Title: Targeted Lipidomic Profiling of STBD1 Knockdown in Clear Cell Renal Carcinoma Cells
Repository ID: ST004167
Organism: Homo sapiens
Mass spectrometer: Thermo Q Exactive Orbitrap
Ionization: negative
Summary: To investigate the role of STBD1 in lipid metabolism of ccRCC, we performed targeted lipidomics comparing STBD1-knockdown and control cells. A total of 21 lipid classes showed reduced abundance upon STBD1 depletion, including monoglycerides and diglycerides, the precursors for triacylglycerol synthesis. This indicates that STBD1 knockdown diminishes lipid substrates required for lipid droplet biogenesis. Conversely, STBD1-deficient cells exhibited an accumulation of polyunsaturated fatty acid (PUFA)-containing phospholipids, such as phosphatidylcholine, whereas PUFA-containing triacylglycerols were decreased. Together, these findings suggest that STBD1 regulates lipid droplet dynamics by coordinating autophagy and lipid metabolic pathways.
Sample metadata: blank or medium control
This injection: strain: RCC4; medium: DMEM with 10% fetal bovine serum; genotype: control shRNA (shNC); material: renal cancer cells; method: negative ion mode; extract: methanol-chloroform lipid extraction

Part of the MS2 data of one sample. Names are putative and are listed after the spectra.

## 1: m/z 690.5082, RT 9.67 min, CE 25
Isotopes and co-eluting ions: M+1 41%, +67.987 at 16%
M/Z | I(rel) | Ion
227.201 | 824 | C14H27O2-
255.233 | 999 | C16H31O2-
283.264 | 315 | C18H35O2-
363.136 | 51 | 
411.201 | 53 | 
452.278 | 51 | C21H43NO7P-
690.509 | 293 | precursor
## 2: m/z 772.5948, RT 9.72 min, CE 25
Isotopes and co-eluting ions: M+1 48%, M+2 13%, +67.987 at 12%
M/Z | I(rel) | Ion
89.023 | 401 | 
101.023 | 409 | 
113.023 | 247 | 
119.034 | 271 | 
161.045 | 57 | C6H9O5-
179.056 | 62 | C6H11O6-
281.250 | 60 | 
283.264 | 78 | C18H35O2-
564.536 | 933 | C36H70NO3-
726.589 | 999 | C42H80NO8- (loss of CH2O2)
## 3: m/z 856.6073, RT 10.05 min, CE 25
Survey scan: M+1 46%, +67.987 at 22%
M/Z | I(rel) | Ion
112.984 | 287 | 
255.234 | 34 | 
279.232 | 80 | C18H31O2-
281.249 | 167 | C18H33O2-
283.264 | 399 | C18H35O2-
305.249 | 999 | C20H33O2-
307.265 | 97 | C20H35O2-
333.282 | 38 | 
508.341 | 54 | C25H51NO7P-
796.586 | 343 | C45H83NO8P- (loss of C2H4O2)
## 4: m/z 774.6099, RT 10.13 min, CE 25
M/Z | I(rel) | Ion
89.023 | 174 | 
101.023 | 229 | 
113.023 | 126 | 
119.034 | 145 | 
229.195 | 101 | C17H25-
283.243 | 460 | C21H31-
327.233 | 999 | C22H31O2-
464.314 | 377 | 
566.552 | 544 | C36H72NO3-
728.606 | 501 | C42H82NO8- (loss of CH2O2)
## 5: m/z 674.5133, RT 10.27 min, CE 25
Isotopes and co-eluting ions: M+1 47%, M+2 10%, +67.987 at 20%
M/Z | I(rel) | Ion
227.202 | 184 | C14H27O2-
255.233 | 999 | C16H31O2-
436.283 | 70 | C21H43NO6P-
674.515 | 197 | precursor
## 6: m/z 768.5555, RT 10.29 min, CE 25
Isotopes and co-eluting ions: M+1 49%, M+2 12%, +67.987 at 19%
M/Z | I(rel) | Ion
140.011 | 50 | 
255.233 | 121 | C16H31O2-
281.249 | 553 | C18H33O2-
283.264 | 370 | C18H35O2-
305.249 | 999 | C20H33O2-
307.264 | 95 | C20H35O2-
480.311 | 43 | 
700.528 | 258 | C39H75NO7P- (loss of C4H4O)
768.554 | 169 | precursor
## 7: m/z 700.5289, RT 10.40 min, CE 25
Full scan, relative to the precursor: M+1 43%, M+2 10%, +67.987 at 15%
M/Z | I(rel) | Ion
253.217 | 60 | C16H29O2-
255.233 | 48 | C16H31O2-
281.249 | 999 | C18H33O2-
418.273 | 34 | 
436.283 | 71 | C21H43NO6P-
700.529 | 195 | precursor
## 8: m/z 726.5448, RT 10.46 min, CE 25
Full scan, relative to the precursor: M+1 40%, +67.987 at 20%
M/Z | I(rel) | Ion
281.249 | 999 | C18H33O2-
462.299 | 81 | C23H45NO6P-
726.544 | 184 | precursor
## 9: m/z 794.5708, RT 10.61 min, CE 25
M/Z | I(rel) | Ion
196.038 | 77 | C5H11NO5P-
279.209 | 78 | C14H32O3P-
279.233 | 951 | C18H31O2-
281.248 | 396 | C18H33O2-
283.265 | 488 | C18H35O2-
331.265 | 999 | C22H35O2-
462.297 | 88 | C23H45NO6P-
575.952 | 243 | 
726.541 | 429 | 
794.570 | 161 | precursor
## 10: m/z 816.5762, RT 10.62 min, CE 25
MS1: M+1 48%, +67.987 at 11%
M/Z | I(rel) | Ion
152.995 | 396 | 
279.233 | 764 | C18H31O2-
281.248 | 999 | C18H33O2-
283.264 | 229 | C18H35O2-
309.280 | 167 | C20H37O2-
311.296 | 476 | C20H39O2-
447.289 | 363 | 
729.543 | 633 | C41H78O8P- (loss of C3H5NO2)
756.590 | 562 | 
816.573 | 155 | precursor
## 11: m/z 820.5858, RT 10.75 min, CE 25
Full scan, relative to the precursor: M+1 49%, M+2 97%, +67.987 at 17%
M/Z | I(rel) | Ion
89.119 | 38 | 
166.123 | 39 | 
196.039 | 49 | 
283.265 | 417 | C18H35O2-
303.233 | 76 | C20H31O2-
357.280 | 999 | C24H37O2-
480.310 | 64 | C23H47NO7P-
539.444 | 37 | 
563.274 | 40 | 
820.585 | 181 | precursor
## 12: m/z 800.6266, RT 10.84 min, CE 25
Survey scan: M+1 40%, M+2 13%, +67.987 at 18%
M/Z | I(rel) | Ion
89.023 | 368 | 
101.023 | 320 | 
113.023 | 203 | 
119.034 | 197 | 
161.045 | 70 | C6H9O5-
179.055 | 67 | C6H11O6-
336.327 | 100 | C22H42NO-
592.567 | 999 | C38H74NO3-
636.249 | 67 | 
754.618 | 878 | C44H84NO8- (loss of CH2O2)

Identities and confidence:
1 (690.5082): The ion is C37H73NO8P-. Likely class: Glycerophospholipids.
2 (772.5948): The ion is C43H82NO10-. Likely class: Sphingolipids.
3 (856.6073): PC 18:0_20:3, C46H86NO8P, [M+HCOO]-; phosphatidylcholine by its class-specific fragments. Chain lengths come from the fragments; sn-positions and double-bond positions are open.
4 (774.6099): The ion is C43H84NO10-. Likely class: Sphingolipids. Estimated probability 0.97.
5 (674.5133): Ion C37H73NO7P-, likely [M-H]- of C37H74NO7P; structure open.
6 (768.5555): Lipid: PE 18:0_20:3 (C43H80NO8P, [M-H]-).
7 (700.5289): The ion is C39H75NO7P-.
8 (726.5448): [M-H]- of PE O-36:3, C41H78NO7P.
9 (794.5708): Ion C45H81NO8P-, likely [M-H]- of C45H82NO8P; structure open. Estimated probability 0.97.
10 (816.5762): PS 38:1, C44H84NO10P, [M-H]-; phosphatidylserine by its class-specific fragments. Only the total of carbons and double bonds is known.
11 (820.5858): Ion C47H83NO8P-, likely [M-H]- of C47H84NO8P; structure open. Estimated probability 0.98.
12 (800.6266): Ion C45H86NO10-, likely [M+HCOO]- of C44H85NO8; structure open. Estimated probability 0.98.
